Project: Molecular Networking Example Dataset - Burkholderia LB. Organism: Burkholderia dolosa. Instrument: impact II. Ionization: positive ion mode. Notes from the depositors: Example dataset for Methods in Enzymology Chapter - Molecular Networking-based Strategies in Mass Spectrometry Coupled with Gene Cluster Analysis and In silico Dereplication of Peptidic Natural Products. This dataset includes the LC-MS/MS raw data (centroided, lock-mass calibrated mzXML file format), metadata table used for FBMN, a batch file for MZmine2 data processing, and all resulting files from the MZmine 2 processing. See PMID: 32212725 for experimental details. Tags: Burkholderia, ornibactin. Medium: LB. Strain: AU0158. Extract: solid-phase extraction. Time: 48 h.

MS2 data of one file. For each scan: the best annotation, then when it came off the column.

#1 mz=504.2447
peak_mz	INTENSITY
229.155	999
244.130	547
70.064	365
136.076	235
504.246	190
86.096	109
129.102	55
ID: The ion is C24H34N5O7+. Likely class: Polypeptides. Confidence 0.93. It comes off at 3.59 min.
Peaks: 504.246 = C24H34N5O7+ (precursor); 244.130 = C10H18N3O4+; 229.155 = C11H21N2O3+; 136.076 = C8H10NO+; 129.102 = C6H13N2O+; 86.096 = C5H12N+; 70.064 = C4H8N+

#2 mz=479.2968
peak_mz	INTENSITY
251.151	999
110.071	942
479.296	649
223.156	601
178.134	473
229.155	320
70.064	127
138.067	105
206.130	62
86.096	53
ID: The ion is C23H39N6O5+. Likely class: Polypeptides. Confidence 1.00. It comes off at 3.40 min.
Peaks: 479.296 = C23H39N6O5+ (precursor); 251.151 = C12H19N4O2+; 229.155 = C11H21N2O3+; 206.130 = C11H16N3O+; 178.134 = C10H16N3+; 138.067 = C6H8N3O+; 110.071 = C5H8N3+; 86.096 = C5H12N+; 70.064 = C4H8N+

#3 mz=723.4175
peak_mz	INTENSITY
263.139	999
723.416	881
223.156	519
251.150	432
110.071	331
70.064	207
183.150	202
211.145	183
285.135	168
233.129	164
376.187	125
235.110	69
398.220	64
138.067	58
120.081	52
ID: C37H55N8O7+; most likely C37H54N8O7 as [M+H]+. No structure assigned. Confidence 0.95. It comes off at 5.88 min.
Peaks: 723.416 = C37H55N8O7+ (precursor); 235.110 = C12H15N2O3+; 233.129 = C13H17N2O2+; 211.145 = C11H19N2O2+; 183.150 = C10H19N2O+; 138.067 = C6H8N3O+; 120.081 = C8H10N+; 110.071 = C5H8N3+; 70.064 = C4H8N+

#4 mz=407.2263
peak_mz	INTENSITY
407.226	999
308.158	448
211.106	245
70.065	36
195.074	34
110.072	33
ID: C18H32N4NaO5+; most likely C18H32N4O5 as [M+Na]+. No structure assigned. Likely class: Polypeptides. Confidence 0.99. It comes off at 3.30 min.
Peaks: 407.226 = C18H32N4NaO5+ (precursor); 110.072 = C5H8N3+; 70.065 = C4H8N+
Possible structures for C18H32N4O5 [M+Na]+ (probability): CCC(C)C(N)C(=O)NCC(=O)N1CCCC1C(=O)NC(C(=O)O)C(C)C (in silico): 12%; CC(C)CC(N)C(=O)NCC(=O)N1CCCC1C(=O)NC(C(=O)O)C(C)C (in silico): 12%; not listed: 76%

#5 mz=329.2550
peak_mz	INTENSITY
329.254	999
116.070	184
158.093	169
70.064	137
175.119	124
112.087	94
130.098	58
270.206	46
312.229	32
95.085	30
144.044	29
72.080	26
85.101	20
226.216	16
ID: Tentative: C10:0 N-Acyl Arginine (C16H32N4O3, [M+H]+), CCCCCCCCCC(=O)NC(CCCN=C(N)N)C(=O)O, or a close isomer. It comes off at 7.28 min.
Peaks: 329.254 = C16H33N4O3+ (precursor); 312.229 = C16H30N3O3+ (NH3 lost); 270.206 = C15H28NO3+ (CH5N3 lost); 226.216 = C14H28NO+; 175.119 = C6H15N4O2+; 158.093 = C6H12N3O2+; 130.098 = C5H12N3O+; 116.070 = C5H10NO2+; 112.087 = C5H10N3+; 95.085 = C7H11+; 85.101 = C6H13+; 72.080 = C4H10N+; 70.064 = C4H8N+

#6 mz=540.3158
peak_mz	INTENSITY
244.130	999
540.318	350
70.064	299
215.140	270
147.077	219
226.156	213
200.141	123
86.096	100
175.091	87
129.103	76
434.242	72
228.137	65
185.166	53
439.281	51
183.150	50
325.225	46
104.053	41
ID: The ion is C29H42N5O5+. Another ion of the same compound would help confirm this. Confidence 0.96. It comes off at 4.66 min.
Peaks: 540.318 = C29H42N5O5+ (precursor); 244.130 = C10H18N3O4+; 226.156 = C11H20N3O2+; 215.140 = C10H19N2O3+; 200.141 = C9H18N3O2+; 185.166 = C10H21N2O+; 183.150 = C10H19N2O+; 147.077 = C5H11N2O3+; 129.103 = C6H13N2O+; 86.096 = C5H12N+; 70.064 = C4H8N+

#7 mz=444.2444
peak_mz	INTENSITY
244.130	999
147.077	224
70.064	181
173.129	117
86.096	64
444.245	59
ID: C19H34N5O7+; most likely C19H33N5O7 as [M+H]+. No structure assigned. Confidence 0.96. It comes off at 1.18 min.
Peaks: 444.245 = C19H34N5O7+ (precursor); 244.130 = C10H18N3O4+; 173.129 = C8H17N2O2+; 147.077 = C5H11N2O3+; 86.096 = C5H12N+; 70.064 = C4H8N+
Possible structures for C19H33N5O7 [M+H]+ (probability): CCC(C)C(NC(=O)C(N)CO)C(=O)N1CCCC1C(=O)NC(CCC(N)=O)C(=O)O (in silico): 13%; CC(C)CC(NC(=O)C(N)CO)C(=O)N1CCCC1C(=O)NC(CCC(N)=O)C(=O)O (in silico): 6%; not listed: 81%

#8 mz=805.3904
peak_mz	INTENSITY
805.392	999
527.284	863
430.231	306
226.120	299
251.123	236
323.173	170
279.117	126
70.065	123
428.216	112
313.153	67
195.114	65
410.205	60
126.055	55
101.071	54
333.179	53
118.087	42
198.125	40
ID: C37H57N8O10S+; most likely C37H56N8O10S as [M+H]+. No structure assigned. Confidence 0.91. It comes off at 4.67 min.
Peaks: 805.392 = C37H57N8O10S+ (precursor); 226.120 = C10H16N3O3+; 198.125 = C9H16N3O2+; 126.055 = C6H8NO2+; 118.087 = C5H12NO2+; 101.071 = C4H9N2O+; 70.065 = C4H8N+
Possible structures for C37H56N8O10S [M+H]+ (probability): CSCCC(N)C(=O)NC(Cc1ccccc1)C(=O)N1CCCC1C(=O)N1CCCC1C(=O)NC(CCC(N)=O)C(=O)NC(CO)C(=O)NC(C(=O)O)C(C)C (in silico): 19%; not listed: 81%

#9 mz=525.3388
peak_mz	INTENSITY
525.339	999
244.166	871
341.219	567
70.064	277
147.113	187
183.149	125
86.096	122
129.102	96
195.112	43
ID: C25H45N6O6+; most likely C25H44N6O6 as [M+H]+. No structure assigned. Likely class: Polypeptides. Confidence 0.95. It comes off at 1.37 min.
Peaks: 525.339 = C25H45N6O6+ (precursor); 244.166 = C11H22N3O3+; 195.112 = C10H15N2O2+; 183.149 = C10H19N2O+; 147.113 = C6H15N2O2+; 129.102 = C6H13N2O+; 86.096 = C5H12N+; 70.064 = C4H8N+
Possible structures for C25H44N6O6 [M+H]+ (probability): CCC(C)C(NC(=O)C(C)N)C(=O)N1CCCC1C(=O)N1CCCC1C(=O)NC(CCCCN)C(=O)O (in silico): 15%; CC(C)CC(NC(=O)C(C)N)C(=O)N1CCCC1C(=O)N1CCCC1C(=O)NC(CCCCN)C(=O)O (in silico): 9%; not listed: 76%

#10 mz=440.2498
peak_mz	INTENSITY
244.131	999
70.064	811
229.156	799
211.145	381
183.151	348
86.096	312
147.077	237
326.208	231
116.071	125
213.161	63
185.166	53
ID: C20H34N5O6+; most likely C20H33N5O6 as [M+H]+. No structure assigned. Likely class: Polypeptides. Confidence 0.96. It comes off at 4.28 min.
Peaks: 326.208 = C16H28N3O4+; 244.131 = C10H18N3O4+; 229.156 = C11H21N2O3+; 213.161 = C11H21N2O2+; 211.145 = C11H19N2O2+; 185.166 = C10H21N2O+; 183.151 = C10H19N2O+; 147.077 = C5H11N2O3+; 116.071 = C5H10NO2+; 86.096 = C5H12N+; 70.064 = C4H8N+
Possible structures for C20H33N5O6 [M+H]+ (probability): CC(C)C(NC(=O)C1CCCN1)C(=O)N1CCCC1C(=O)NC(CCC(N)=O)C(=O)O (in silico): 7%; CC(C)C(N)C(=O)N1CCCC1C(=O)N1CCCC1C(=O)NC(CCC(N)=O)C(=O)O (in silico): 3%; not listed: 90%

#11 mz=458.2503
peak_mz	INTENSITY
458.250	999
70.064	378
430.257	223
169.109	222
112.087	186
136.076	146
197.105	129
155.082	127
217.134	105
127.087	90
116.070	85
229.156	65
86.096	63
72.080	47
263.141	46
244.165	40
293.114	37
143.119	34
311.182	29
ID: C22H32N7O4+; most likely C22H31N7O4 as [M+H]+. No structure assigned. Confidence 0.91. It comes off at 4.78 min.
Peaks: 458.250 = C22H32N7O4+ (precursor); 430.257 = C21H32N7O3+ (CO lost); 311.182 = C13H23N6O3+; 263.141 = C14H19N2O3+; 244.165 = C11H22N3O3+; 229.156 = C11H21N2O3+; 217.134 = C13H17N2O+; 197.105 = C8H13N4O2+; 169.109 = C7H13N4O+; 155.082 = C7H11N2O2+; 143.119 = C7H15N2O+; 136.076 = C8H10NO+; 127.087 = C6H11N2O+; 116.070 = C5H10NO2+; 112.087 = C5H10N3+; 86.096 = C5H12N+; 72.080 = C4H10N+; 70.064 = C4H8N+
Possible structures for C22H31N7O4 [M+H]+ (probability): N=C(N)NCCCC1NC(=O)C(Cc2ccccc2)NC(=O)C2CCCN2C(=O)CNC1=O (in silico): 7%; N=C(N)NCCCC1NC(=O)CNC(=O)C2CCCN2C(=O)C(Cc2ccccc2)NC1=O (in silico): 6%; not listed: 87%

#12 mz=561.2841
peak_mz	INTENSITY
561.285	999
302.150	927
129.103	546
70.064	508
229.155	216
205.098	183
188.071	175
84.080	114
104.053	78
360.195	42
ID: C27H41N6O5S+; most likely C27H40N6O5S as [M+H]+. No structure assigned. Confidence 0.95. It comes off at 3.44 min.
Peaks: 561.285 = C27H41N6O5S+ (precursor); 229.155 = C11H21N2O3+; 205.098 = C11H13N2O2+; 188.071 = C11H10NO2+; 129.103 = C6H13N2O+; 104.053 = C4H10NS+; 84.080 = C5H10N+; 70.064 = C4H8N+
Possible structures for C27H40N6O5S [M+H]+ (probability): CSCCC(N)C(=O)NC(CCCCN)C(=O)N1CCCC1C(=O)NC(Cc1c[nH]c2ccccc12)C(=O)O (in silico): 20%; not listed: 80%

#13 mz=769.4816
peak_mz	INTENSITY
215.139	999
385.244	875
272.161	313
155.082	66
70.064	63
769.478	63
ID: The ion is C36H65N8O10+. Likely class: Polypeptides. Confidence 0.99. It comes off at 3.33 min.
Peaks: 769.478 = C36H65N8O10+ (precursor); 215.139 = C10H19N2O3+; 155.082 = C7H11N2O2+; 70.064 = C4H8N+

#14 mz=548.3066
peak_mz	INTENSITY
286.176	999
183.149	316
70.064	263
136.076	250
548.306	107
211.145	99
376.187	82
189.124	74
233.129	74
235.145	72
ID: C27H42N5O7+; most likely C27H41N5O7 as [M+H]+. No structure assigned. Likely class: Polypeptides. Confidence 0.97. It comes off at 4.03 min.
Peaks: 548.306 = C27H42N5O7+ (precursor); 286.176 = C13H24N3O4+; 235.145 = C13H19N2O2+; 233.129 = C13H17N2O2+; 211.145 = C11H19N2O2+; 189.124 = C8H17N2O3+; 183.149 = C10H19N2O+; 136.076 = C8H10NO+; 70.064 = C4H8N+
Possible structures for C27H41N5O7 [M+H]+ (probability): CC(C)CC(NC(=O)C1CCCN1C(=O)C(NC(=O)C(N)Cc1ccc(O)cc1)C(C)C)C(=O)NCC(=O)O (in silico): 7%; CCC(C)C(NC(=O)C1CCCN1C(=O)C(NC(=O)C(N)Cc1ccc(O)cc1)C(C)C)C(=O)NCC(=O)O (in silico): 4%; not listed: 89%
